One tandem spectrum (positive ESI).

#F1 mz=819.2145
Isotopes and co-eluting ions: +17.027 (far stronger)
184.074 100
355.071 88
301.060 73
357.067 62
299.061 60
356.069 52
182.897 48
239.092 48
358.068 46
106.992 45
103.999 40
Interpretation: Not annotated. tR 12.5 min. Collision energy 25.

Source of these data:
MS platform: Thermo Q Exactive Orbitrap
Run type: pooled QC
Method: positive ion mode
Sample: sample source: Renal cancer cells (RCC4) Factor Value[Ion; chromatography: Reversed phase; ACQUITY UPLC CSH C18 (150 x 2.1mm,1.7um); material: Renal cancer cells (RCC4)
Dataset: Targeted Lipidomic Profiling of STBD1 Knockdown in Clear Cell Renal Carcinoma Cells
